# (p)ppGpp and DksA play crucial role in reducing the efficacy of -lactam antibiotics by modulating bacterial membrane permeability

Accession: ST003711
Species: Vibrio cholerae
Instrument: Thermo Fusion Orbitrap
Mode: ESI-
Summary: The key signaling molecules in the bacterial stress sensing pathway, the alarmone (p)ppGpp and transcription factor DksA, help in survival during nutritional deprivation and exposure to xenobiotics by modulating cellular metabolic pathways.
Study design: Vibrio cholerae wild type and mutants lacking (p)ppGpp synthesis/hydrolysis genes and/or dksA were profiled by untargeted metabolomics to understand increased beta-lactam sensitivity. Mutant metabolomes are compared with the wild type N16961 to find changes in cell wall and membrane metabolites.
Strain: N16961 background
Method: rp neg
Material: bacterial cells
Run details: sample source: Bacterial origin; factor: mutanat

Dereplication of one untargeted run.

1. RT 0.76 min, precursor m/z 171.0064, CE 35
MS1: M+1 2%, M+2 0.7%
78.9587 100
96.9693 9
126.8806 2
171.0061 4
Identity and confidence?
Composition C3H8O6P-; not identified further.
Peak formulas, by exact mass: m/z 78.9587 O3P- loss of C3H8O3; m/z 96.9693 H2O4P- loss of C3H6O2; m/z 171.0061 precursor

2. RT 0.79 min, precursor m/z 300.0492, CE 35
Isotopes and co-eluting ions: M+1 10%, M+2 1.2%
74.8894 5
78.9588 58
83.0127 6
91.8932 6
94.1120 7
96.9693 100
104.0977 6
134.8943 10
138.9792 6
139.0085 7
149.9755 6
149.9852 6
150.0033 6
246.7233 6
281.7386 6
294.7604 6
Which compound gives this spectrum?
Composition C8H15NO9P-; not identified further. Another ion of the same compound would help confirm this.
Peak formulas, by exact mass: m/z 78.9588 O3P-; m/z 83.0127 C4H3O2-; m/z 96.9693 H2O4P-; m/z 138.9792 C2H4O5P- loss of C6H11NO4; m/z 150.0033 C3H4NO6- loss of C5H11O3P

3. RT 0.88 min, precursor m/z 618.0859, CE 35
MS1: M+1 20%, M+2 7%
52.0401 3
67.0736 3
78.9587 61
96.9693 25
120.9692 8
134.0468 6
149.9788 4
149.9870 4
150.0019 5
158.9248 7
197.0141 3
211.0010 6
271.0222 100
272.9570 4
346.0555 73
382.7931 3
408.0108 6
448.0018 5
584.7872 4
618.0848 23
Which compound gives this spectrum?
Composition C17H26N5O16P2-; not identified further. Class: Purine nucleotides.
Peak formulas, by exact mass: m/z 78.9587 O3P-; m/z 96.9693 H2O4P-; m/z 120.9692 C2H2O4P-; m/z 134.0468 C5H4N5-; m/z 211.0010 C5H8O7P-; m/z 271.0222 C7H12O9P-; m/z 618.0848 precursor

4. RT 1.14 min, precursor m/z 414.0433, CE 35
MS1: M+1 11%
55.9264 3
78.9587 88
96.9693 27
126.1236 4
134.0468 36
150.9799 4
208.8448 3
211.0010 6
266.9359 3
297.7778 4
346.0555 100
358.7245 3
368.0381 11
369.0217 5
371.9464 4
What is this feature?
Composition C11H14N5NaO9P-; not identified further. Class: Purine nucleotides. Another ion of the same compound would help confirm this.
Peak formulas, by exact mass: m/z 78.9587 O3P-; m/z 96.9693 H2O4P-; m/z 150.9799 C3H4O5P-; m/z 346.0555 C10H13N5O7P- loss of CHNaO2; m/z 368.0381 C10H12N5NaO7P- loss of CH2O2; m/z 369.0217 C10H11N4NaO8P- loss of CH3NO

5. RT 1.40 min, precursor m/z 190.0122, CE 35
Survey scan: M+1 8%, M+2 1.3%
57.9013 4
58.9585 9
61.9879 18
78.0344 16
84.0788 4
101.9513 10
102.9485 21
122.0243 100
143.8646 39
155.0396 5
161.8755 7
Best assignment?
Composition C7H5NNaO4-; not identified further. Another ion of the same compound would help confirm this.
Peak formulas, by exact mass: m/z 78.0344 C5H4N- loss of C2HNaO4; m/z 122.0243 C6H4NO2- loss of CHNaO2

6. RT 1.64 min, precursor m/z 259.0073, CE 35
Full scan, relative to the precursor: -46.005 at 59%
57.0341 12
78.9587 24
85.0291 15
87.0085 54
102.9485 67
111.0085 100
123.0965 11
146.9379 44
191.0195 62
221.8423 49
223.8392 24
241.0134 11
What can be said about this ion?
Composition C7H8NaO9-; not identified further. Class: Carboxylic acids and derivatives. Another ion of the same compound would help confirm this.
Peak formulas, by exact mass: m/z 57.0341 C3H5O-; m/z 85.0291 C4H5O2- loss of C3H3NaO7; m/z 87.0085 C3H3O3- loss of C4H5NaO6; m/z 111.0085 C5H3O3- loss of C2H5NaO6; m/z 191.0195 C6H7O7- loss of CHNaO2

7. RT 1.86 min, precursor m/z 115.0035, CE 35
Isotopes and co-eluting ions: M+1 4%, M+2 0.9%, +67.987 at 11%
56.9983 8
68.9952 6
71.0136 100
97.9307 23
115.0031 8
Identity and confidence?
Composition C4H3O4-; not identified further.
Peak formulas, by exact mass: m/z 56.9983 C2HO2- loss of C2H2O2; m/z 71.0136 C3H3O2- loss of CO2; m/z 115.0031 precursor

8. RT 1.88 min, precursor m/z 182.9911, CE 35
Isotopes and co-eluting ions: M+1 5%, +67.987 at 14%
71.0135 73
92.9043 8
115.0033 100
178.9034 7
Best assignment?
Composition C5H4NaO6-; not identified further. Another ion of the same compound would help confirm this.
Peak formulas, by exact mass: m/z 71.0135 C3H3O2- loss of C2HNaO4; m/z 115.0033 C4H3O4- loss of CHNaO2
